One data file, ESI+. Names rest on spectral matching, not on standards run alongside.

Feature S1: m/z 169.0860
169.086 51 C9H13O3+ precursor
151.112 3
151.076 7 C9H11O2+ (loss of H2O)
145.983 3
141.091 7 C8H13O2+ (loss of CO)
132.984 3
127.075 11 C7H11O2+ (loss of C2H2O)
123.117 10
123.080 45 C8H11O+ (loss of CH2O2)
113.060 3
111.044 18 C6H7O2+ (loss of C3H6O)
109.101 6
109.065 100 C7H9O+ (loss of C2H4O2)
99.081 4
95.085 5 C7H11+ (loss of C2H2O3)
86.964 3
85.065 3
81.070 30 C6H9+ (loss of C3H4O3)
73.934 3
71.049 3
57.034 3
51.993 2
43.018 7 C2H3O+ (loss of C7H10O2)
Call: Composition C9H13O3+; not identified further. (p = 1.00). Observed at 507 s.

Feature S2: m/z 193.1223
193.122 100 C12H17O2+ precursor
175.148 3
175.112 3 C12H15O+ (loss of H2O)
169.171 1
165.128 1 C11H17O+ (loss of CO)
165.091 1 C10H13O2+ (loss of C2H4)
151.112 2 C10H15O+ (loss of C2H2O)
151.075 1 C9H11O2+ (loss of C3H6)
147.117 3 C11H15+ (loss of CH2O2)
147.080 1 C10H11O+ (loss of C2H6O)
137.096 1 C9H13O+ (loss of C3H4O)
137.060 14 C8H9O2+ (loss of C4H8)
135.117 1 C10H15+ (loss of C2H2O2)
135.081 2 C9H11O+ (loss of C3H6O)
133.101 3 C10H13+ (loss of C2H4O2)
131.085 1 C10H11+ (loss of C2H6O2)
123.116 1 C9H15+ (loss of C3H2O2)
123.080 1 C8H11O+ (loss of C4H6O)
121.101 1 C9H13+ (loss of C3H4O2)
119.085 1 C9H11+ (loss of C3H6O2)
109.101 2 C8H13+ (loss of C4H4O2)
109.065 3 C7H9O+ (loss of C5H8O)
107.085 2 C8H11+ (loss of C4H6O2)
105.070 2 C8H9+ (loss of C4H8O2)
95.085 2 C7H11+ (loss of C5H6O2)
81.070 1 C6H9+ (loss of C6H8O2)
57.070 10 C4H9+ (loss of C8H8O2)
52.929 1
Call: Composition C12H17O2+; not identified further. (p = 0.99). Observed at 512 s.

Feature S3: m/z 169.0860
169.086 53 C9H13O3+ precursor
151.112 4
151.076 5 C9H11O2+ (loss of H2O)
151.039 3
141.091 6 C8H13O2+ (loss of CO)
127.075 12 C7H11O2+ (loss of C2H2O)
123.117 6
123.080 45 C8H11O+ (loss of CH2O2)
122.897 2
111.080 6 C7H11O+ (loss of C2H2O2)
111.044 18 C6H7O2+ (loss of C3H6O)
109.101 5
109.065 100 C7H9O+ (loss of C2H4O2)
99.081 4
95.085 8 C7H11+ (loss of C2H2O3)
95.049 2
85.065 3
81.070 25 C6H9+ (loss of C3H4O3)
44.930 2
44.042 2
43.018 6 C2H3O+ (loss of C7H10O2)
Call: Likely formula C9H12O3 ([M+H]+, ion C9H13O3+). (p = 0.83). Observed at 518 s.
Structure candidates for C9H12O3 [M+H]+, most likely first: 3-methyl-2-(3-oxobutyl)-2H-furan-5-one, CC(=O)CCC1OC(=O)C=C1C: 27%; 3,5-dimethyl-5-(2-oxopropyl)furan-2-one, CC(=O)CC1(C)C=C(C)C(=O)O1: 14%; CC(=O)CCC1=C(C)COC1=O (in silico): 5%; something else: 54%

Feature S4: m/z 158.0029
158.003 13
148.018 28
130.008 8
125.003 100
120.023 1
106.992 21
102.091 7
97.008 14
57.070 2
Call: No annotation. Observed at 492 s.

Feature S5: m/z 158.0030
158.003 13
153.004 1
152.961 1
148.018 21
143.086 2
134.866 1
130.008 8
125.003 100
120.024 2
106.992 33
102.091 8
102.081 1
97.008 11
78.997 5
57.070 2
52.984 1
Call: Unknown. Observed at 504 s.

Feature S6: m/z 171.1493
171.149 100 C9H19N2O+ precursor
156.094 2
153.091 2
153.054 1
148.019 11
147.945 1
130.008 4
125.096 5 C8H13O+ (loss of CH6N2)
120.023 2
111.080 7 C7H11O+ (loss of C2H8N2)
111.044 2
107.085 2 C8H11+ (loss of CH8N2O)
97.101 3 C7H13+ (loss of C2H6N2O)
97.065 2 C6H9O+ (loss of C3H10N2)
93.070 2 C7H9+ (loss of C2H10N2O)
89.071 34 C3H9N2O+ (loss of C6H10)
88.953 3
83.086 10 C6H11+ (loss of C3H8N2O)
73.028 2
72.044 16 C3H6NO+ (loss of C6H13N)
69.070 2 C5H9+ (loss of C4H10N2O)
57.070 1
55.054 3 C4H7+ (loss of C5H12N2O)
46.065 13 C2H8N+ (loss of C7H11NO)
43.018 2 C2H3O+ (loss of C7H16N2)
42.010 1
Call: Likely formula C9H18N2O ([M+H]+, ion C9H19N2O+). (p = 0.98). Observed at 510 s.
Structure candidates for C9H18N2O [M+H]+, most likely first: 3-Cyclohexyl-1,1-dimethylurea, CN(C)C(=O)NC1CCCCC1: 45%; something else: 55%

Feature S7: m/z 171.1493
171.149 100 C9H19N2O+ precursor
156.094 2
153.091 2
148.018 13
147.989 1
130.008 6
127.989 1
125.096 3 C8H13O+ (loss of CH6N2)
120.023 3
113.060 1
111.080 5 C7H11O+ (loss of C2H8N2)
106.963 2
97.007 3
93.070 2 C7H9+ (loss of C2H10N2O)
89.071 34 C3H9N2O+ (loss of C6H10)
88.952 4
83.086 9 C6H11+ (loss of C3H8N2O)
72.044 13 C3H6NO+ (loss of C6H13N)
69.070 3 C5H9+ (loss of C4H10N2O)
57.070 2 C4H9+ (loss of C5H10N2O)
56.030 1
55.054 3 C4H7+ (loss of C5H12N2O)
46.065 14 C2H8N+ (loss of C7H11NO)
Call: Likely formula C9H18N2O ([M+H]+, ion C9H19N2O+). (p = 0.96). Observed at 498 s.
Structure candidates for C9H18N2O [M+H]+, most likely first: 3-Cyclohexyl-1,1-dimethylurea, CN(C)C(=O)NC1CCCCC1: 44%; something else: 56%

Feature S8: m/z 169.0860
169.086 50 C9H13O3+ precursor
151.112 5
151.075 7 C9H11O2+ (loss of H2O)
145.982 3
141.091 8 C8H13O2+ (loss of CO)
127.075 12 C7H11O2+ (loss of C2H2O)
123.117 4
123.080 48 C8H11O+ (loss of CH2O2)
113.060 3
111.044 21 C6H7O2+ (loss of C3H6O)
109.101 6
109.065 100 C7H9O+ (loss of C2H4O2)
99.080 5 C6H11O+ (loss of C3H2O2)
97.020 3
95.085 6 C7H11+ (loss of C2H2O3)
95.049 3
81.070 23 C6H9+ (loss of C3H4O3)
79.054 3
69.889 3
69.033 3
65.066 2
54.921 2
43.986 3
43.018 6 C2H3O+ (loss of C7H10O2)
Call: Likely formula C9H12O3 ([M+H]+, ion C9H13O3+). (p = 0.83). Observed at 500 s.
Structure candidates for C9H12O3 [M+H]+, most likely first: 3-methyl-2-(3-oxobutyl)-2H-furan-5-one, CC(=O)CCC1OC(=O)C=C1C: 27%; 3,5-dimethyl-5-(2-oxopropyl)furan-2-one, CC(=O)CC1(C)C=C(C)C(=O)O1: 14%; CC(=O)CCC1=C(C)COC1=O (in silico): 5%; something else: 54%

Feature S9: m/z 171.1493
171.149 100 C9H19N2O+ precursor
163.112 2
156.093 2
153.091 2
152.897 2
148.019 14
147.991 1
135.080 1
130.008 6
126.836 1
125.096 4 C8H13O+ (loss of CH6N2)
125.060 2
120.023 2
113.059 2
111.081 6 C7H11O+ (loss of C2H8N2)
111.044 2
107.086 1
97.065 2 C6H9O+ (loss of C3H10N2)
97.007 3
89.071 41 C3H9N2O+ (loss of C6H10)
88.952 4
88.064 1
83.086 6 C6H11+ (loss of C3H8N2O)
72.044 16 C3H6NO+ (loss of C6H13N)
69.070 2 C5H9+ (loss of C4H10N2O)
55.054 3 C4H7+ (loss of C5H12N2O)
46.065 13 C2H8N+ (loss of C7H11NO)
Call: Likely formula C9H18N2O ([M+H]+, ion C9H19N2O+). (p = 0.96). Observed at 504 s.
Structure candidates for C9H18N2O [M+H]+, most likely first: 3-Cyclohexyl-1,1-dimethylurea, CN(C)C(=O)NC1CCCCC1: 44%; something else: 56%

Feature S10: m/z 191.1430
191.143 100 C13H19O+ precursor
173.132 27 C13H17+ (loss of H2O)
173.096 3
167.977 4
167.963 3
163.112 2 C11H15O+ (loss of C2H4)
153.111 2
153.064 2
149.133 26 C11H17+ (loss of C2H2O)
149.096 6 C10H13O+ (loss of C3H6)
147.117 14 C11H15+ (loss of C2H4O)
145.101 7 C11H13+ (loss of C2H6O)
135.117 4 C10H15+ (loss of C3H4O)
135.080 28 C9H11O+ (loss of C4H8)
133.101 12 C10H13+ (loss of C3H6O)
131.086 7 C10H11+ (loss of C3H8O)
121.101 12 C9H13+ (loss of C4H6O)
119.085 5 C9H11+ (loss of C4H8O)
109.101 3 C8H13+ (loss of C5H6O)
107.086 5 C8H11+ (loss of C5H8O)
105.963 5
105.070 4 C8H9+ (loss of C5H10O)
97.065 4 C6H9O+ (loss of C7H10)
95.086 6 C7H11+ (loss of C6H8O)
93.070 5 C7H9+ (loss of C6H10O)
85.065 2 C5H9O+ (loss of C8H10)
71.049 3 C4H7O+ (loss of C9H12)
69.070 4 C5H9+ (loss of C8H10O)
Call: Composition C13H19O+; not identified further. (p = 1.00). Observed at 493 s.

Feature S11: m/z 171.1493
171.149 100 C9H19N2O+ precursor
156.094 2
153.091 2
148.018 9
130.008 5
125.096 4 C8H13O+ (loss of CH6N2)
125.060 2
120.023 3
113.059 3
111.117 1
111.080 5 C7H11O+ (loss of C2H8N2)
111.044 2
107.086 3 C8H11+ (loss of CH8N2O)
97.101 2 C7H13+ (loss of C2H6N2O)
89.071 35 C3H9N2O+ (loss of C6H10)
88.953 4
83.085 8 C6H11+ (loss of C3H8N2O)
73.029 2
72.044 16 C3H6NO+ (loss of C6H13N)
67.054 1 C5H7+ (loss of C4H12N2O)
55.054 1 C4H7+ (loss of C5H12N2O)
52.914 1
46.065 13 C2H8N+ (loss of C7H11NO)
Call: Likely formula C9H18N2O ([M+H]+, ion C9H19N2O+). (p = 0.97). Observed at 516 s.
Structure candidates for C9H18N2O [M+H]+, most likely first: 3-Cyclohexyl-1,1-dimethylurea, CN(C)C(=O)NC1CCCCC1: 44%; something else: 56%

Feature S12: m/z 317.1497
317.150 12 C17H21N2O4+ precursor
285.124 19 C16H17N2O3+ (loss of CH4O)
257.129 64 C15H17N2O2+ (loss of C2H4O2)
248.899 2
247.795 3
229.134 5 C14H17N2O+ (loss of C3H4O3)
203.084 17
202.078 100
152.956 2
138.092 2
101.060 2
73.085 2
56.915 2
Call: Likely formula C17H20N2O4 ([M+H]+, ion C17H21N2O4+). (p = 0.73). Observed at 497 s.

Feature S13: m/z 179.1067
179.107 100 C11H15O2+ precursor
161.133 3
161.096 14 C11H13O+ (loss of H2O)
155.975 16
153.908 2
151.112 3 C10H15O+ (loss of CO)
151.076 5 C9H11O2+ (loss of C2H4)
150.996 2
143.086 2 C11H11+ (loss of 2 H2O)
137.096 20 C9H13O+ (loss of C2H2O)
137.060 3 C8H9O2+ (loss of C3H6)
136.088 3 C9H12O+•
133.101 14 C10H13+ (loss of CH2O2)
127.980 6
121.101 6 C9H13+ (loss of C2H2O2)
121.065 5 C8H9O+ (loss of C3H6O)
119.086 5 C9H11+ (loss of C2H4O2)
109.969 2
109.101 4 C8H13+ (loss of C3H2O2)
109.065 4 C7H9O+ (loss of C4H6O)
107.085 6 C8H11+ (loss of C3H4O2)
105.070 3 C8H9+ (loss of C3H6O2)
95.085 4 C7H11+ (loss of C4H4O2)
95.049 2 C6H7O+ (loss of C5H8O)
93.070 4 C7H9+ (loss of C4H6O2)
57.033 8 C3H5O+ (loss of C8H10O)
43.018 3 C2H3O+ (loss of C9H12O)
Call: Composition C11H15O2+; not identified further. (p = 1.00). Observed at 504 s.

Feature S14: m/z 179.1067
179.107 100 C11H15O2+ precursor
161.133 5
161.096 18 C11H13O+ (loss of H2O)
155.975 17
151.112 6 C10H15O+ (loss of CO)
151.076 4 C9H11O2+ (loss of C2H4)
137.096 27 C9H13O+ (loss of C2H2O)
137.060 3 C8H9O2+ (loss of C3H6)
136.088 3 C9H12O+•
133.101 16 C10H13+ (loss of CH2O2)
127.980 6
123.117 5 C9H15+ (loss of C2O2)
123.080 4 C8H11O+ (loss of C3H4O)
123.044 2 C7H7O2+ (loss of C4H8)
121.101 8 C9H13+ (loss of C2H2O2)
121.065 5 C8H9O+ (loss of C3H6O)
119.086 5 C9H11+ (loss of C2H4O2)
109.969 3
109.101 5 C8H13+ (loss of C3H2O2)
107.085 6 C8H11+ (loss of C3H4O2)
105.070 3 C8H9+ (loss of C3H6O2)
95.085 8 C7H11+ (loss of C4H4O2)
81.070 4 C6H9+ (loss of C5H6O2)
73.021 2
69.033 2 C4H5O+ (loss of C7H10O)
60.976 3
47.923 3
43.018 5 C2H3O+ (loss of C9H12O)
Call: Composition C11H15O2+; not identified further. (p = 1.00). Observed at 511 s.

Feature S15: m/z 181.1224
181.122 100 C11H17O2+ precursor
163.112 11 C11H15O+ (loss of H2O)
153.127 1 C10H17O+ (loss of CO)
145.101 2 C11H13+ (loss of 2 H2O)
139.075 3 C8H11O2+ (loss of C3H6)
135.117 10 C10H15+ (loss of CH2O2)
135.080 1
125.060 1 C7H9O2+ (loss of C4H8)
123.080 4 C8H11O+ (loss of C3H6O)
123.042 1
121.101 4 C9H13+ (loss of C2H4O2)
121.065 1
111.080 1
111.044 1
109.101 1 C8H13+ (loss of C3H4O2)
107.085 4 C8H11+ (loss of C3H6O2)
95.085 3 C7H11+ (loss of C4H6O2)
93.070 2 C7H9+ (loss of C4H8O2)
81.070 1 C6H9+ (loss of C5H8O2)
Call: Level 2: Dihydroactinidiolide | C11H16O2 | [M+H]+ | C1CCC2(C)OC(=O)C=C2C1(C)C. Observed at 514 s.

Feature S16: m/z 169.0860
169.086 55 C9H13O3+ precursor
153.124 3
151.112 6
151.076 8 C9H11O2+ (loss of H2O)
149.934 3
145.983 3
141.091 7 C8H13O2+ (loss of CO)
138.824 3
127.081 3
127.075 11 C7H11O2+ (loss of C2H2O)
123.117 16
123.080 48 C8H11O+ (loss of CH2O2)
112.001 3
111.044 21 C6H7O2+ (loss of C3H6O)
109.101 4
109.065 100 C7H9O+ (loss of C2H4O2)
95.085 6 C7H11+ (loss of C2H2O3)
95.049 4
81.070 34 C6H9+ (loss of C3H4O3)
67.054 5 C5H7+ (loss of C4H6O3)
57.033 3
43.018 6 C2H3O+ (loss of C7H10O2)
Call: Likely formula C9H12O3 ([M+H]+, ion C9H13O3+). (p = 0.82). Observed at 493 s.
Structure candidates for C9H12O3 [M+H]+, most likely first: 3-methyl-2-(3-oxobutyl)-2H-furan-5-one, CC(=O)CCC1OC(=O)C=C1C: 27%; 3,5-dimethyl-5-(2-oxopropyl)furan-2-one, CC(=O)CC1(C)C=C(C)C(=O)O1: 14%; CC(=O)CCC1=C(C)COC1=O (in silico): 5%; something else: 54%

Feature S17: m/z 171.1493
171.149 100 C9H19N2O+ precursor
153.091 3
153.055 2
148.018 11
143.086 2
138.926 1
133.148 1
130.008 7
125.096 4 C8H13O+ (loss of CH6N2)
125.059 2
113.059 2
111.080 4 C7H11O+ (loss of C2H8N2)
111.044 2
107.049 1
97.101 3 C7H13+ (loss of C2H6N2O)
97.065 1 C6H9O+ (loss of C3H10N2)
97.007 4
89.071 35 C3H9N2O+ (loss of C6H10)
88.952 5
83.086 7 C6H11+ (loss of C3H8N2O)
78.997 2
72.044 16 C3H6NO+ (loss of C6H13N)
69.070 3 C5H9+ (loss of C4H10N2O)
55.960 1
55.054 4 C4H7+ (loss of C5H12N2O)
46.065 14 C2H8N+ (loss of C7H11NO)
Call: Likely formula C9H18N2O ([M+H]+, ion C9H19N2O+). (p = 0.96). Observed at 492 s.
Structure candidates for C9H18N2O [M+H]+, most likely first: 3-Cyclohexyl-1,1-dimethylurea, CN(C)C(=O)NC1CCCCC1: 44%; something else: 56%

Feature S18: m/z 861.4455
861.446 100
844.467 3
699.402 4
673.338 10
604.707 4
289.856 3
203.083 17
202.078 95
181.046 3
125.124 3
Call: No confident match or formula. Observed at 509 s.

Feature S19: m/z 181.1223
181.122 100 C11H17O2+ precursor
163.112 10 C11H15O+ (loss of H2O)
163.075 1
153.127 1 C10H17O+ (loss of CO)
145.101 2 C11H13+ (loss of 2 H2O)
139.076 2 C8H11O2+ (loss of C3H6)
137.133 1 C10H17+ (loss of CO2)
135.117 11 C10H15+ (loss of CH2O2)
135.080 1
125.060 1 C7H9O2+ (loss of C4H8)
123.080 2 C8H11O+ (loss of C3H6O)
121.101 4 C9H13+ (loss of C2H4O2)
121.065 1
119.085 1 C9H11+ (loss of C2H6O2)
109.101 1 C8H13+ (loss of C3H4O2)
107.086 4 C8H11+ (loss of C3H6O2)
95.086 3 C7H11+ (loss of C4H6O2)
93.070 1 C7H9+ (loss of C4H8O2)
81.070 1 C6H9+ (loss of C5H8O2)
Call: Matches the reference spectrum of Dihydroactinidiolide. Formula C11H16O2, ion [M+H]+, structure CC1(C)CCCC2(C)OC(=O)C=C12. Observed at 496 s.

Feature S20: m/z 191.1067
191.107 100 C12H15O2+ precursor
173.133 20
173.097 19 C12H13O+ (loss of H2O)
167.977 11
164.822 5
163.112 17 C11H15O+ (loss of CO)
163.075 8 C10H11O2+ (loss of C2H4)
149.953 9
149.132 10
149.096 24 C10H13O+ (loss of C2H2O)
147.117 6 C11H15+ (loss of CO2)
145.101 20 C11H13+ (loss of CH2O2)
139.983 8
135.117 14 C10H15+ (loss of C2O2)
135.080 15 C9H11O+ (loss of C3H4O)
133.102 9 C10H13+ (loss of C2H2O2)
131.086 11 C10H11+ (loss of C2H4O2)
121.101 22 C9H13+ (loss of C3H2O2)
121.065 12 C8H9O+ (loss of C4H6O)
109.065 9 C7H9O+ (loss of C5H6O)
107.086 12 C8H11+ (loss of C4H4O2)
105.963 16
93.070 10 C7H9+ (loss of C5H6O2)
Call: Composition C12H15O2+; not identified further. (p = 1.00). Observed at 506 s.

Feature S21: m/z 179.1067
179.107 100 C11H15O2+ precursor
161.096 15 C11H13O+ (loss of H2O)
155.975 18
152.931 2
151.112 3 C10H15O+ (loss of CO)
145.990 3
137.965 3
137.096 37 C9H13O+ (loss of C2H2O)
133.101 10 C10H13+ (loss of CH2O2)
127.980 5
123.117 4 C9H15+ (loss of C2O2)
123.080 3 C8H11O+ (loss of C3H4O)
123.060 3
121.101 7 C9H13+ (loss of C2H2O2)
121.065 6 C8H9O+ (loss of C3H6O)
119.086 7 C9H11+ (loss of C2H4O2)
109.969 5
109.101 5 C8H13+ (loss of C3H2O2)
109.065 4 C7H9O+ (loss of C4H6O)
107.085 5 C8H11+ (loss of C3H4O2)
105.070 2 C8H9+ (loss of C3H6O2)
95.086 7 C7H11+ (loss of C4H4O2)
93.070 5 C7H9+ (loss of C4H6O2)
81.070 4 C6H9+ (loss of C5H6O2)
57.034 3 C3H5O+ (loss of C8H10O)
43.018 5 C2H3O+ (loss of C9H12O)
Call: Composition C11H15O2+; not identified further. (p = 1.00). Observed at 519 s.

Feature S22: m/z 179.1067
179.107 100 C11H15O2+ precursor
163.075 3 C10H11O2+ (loss of CH4)
161.096 20 C11H13O+ (loss of H2O)
155.975 20
151.112 6 C10H15O+ (loss of CO)
151.075 3 C9H11O2+ (loss of C2H4)
151.029 5
137.096 25 C9H13O+ (loss of C2H2O)
137.060 3 C8H9O2+ (loss of C3H6)
133.101 18 C10H13+ (loss of CH2O2)
127.980 5
123.118 4 C9H15+ (loss of C2O2)
123.092 4
123.081 6 C8H11O+ (loss of C3H4O)
121.101 6 C9H13+ (loss of C2H2O2)
121.065 8 C8H9O+ (loss of C3H6O)
119.086 7 C9H11+ (loss of C2H4O2)
109.101 4 C8H13+ (loss of C3H2O2)
109.065 6 C7H9O+ (loss of C4H6O)
107.086 9 C8H11+ (loss of C3H4O2)
105.070 4 C8H9+ (loss of C3H6O2)
99.018 3
95.085 6 C7H11+ (loss of C4H4O2)
95.049 4 C6H7O+ (loss of C5H8O)
93.070 5 C7H9+ (loss of C4H6O2)
91.054 4 C7H7+ (loss of C4H8O2)
81.070 3 C6H9+ (loss of C5H6O2)
43.018 5 C2H3O+ (loss of C9H12O)
Call: Composition C11H15O2+; not identified further. (p = 1.00). Observed at 495 s.

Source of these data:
Listed for the study as a whole: Synechococcus, environmental samples
Instrument: Orbitrap Exploris 480
Preparation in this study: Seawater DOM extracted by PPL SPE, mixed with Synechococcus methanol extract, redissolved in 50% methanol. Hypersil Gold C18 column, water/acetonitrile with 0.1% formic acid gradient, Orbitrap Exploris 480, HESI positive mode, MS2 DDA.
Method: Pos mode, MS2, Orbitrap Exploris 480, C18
Material: algal extract only
Dataset: DOM Interlab Ring Trial LCMS - Lab 26
Keywords: LCMS, DOM, Algal, Interlab
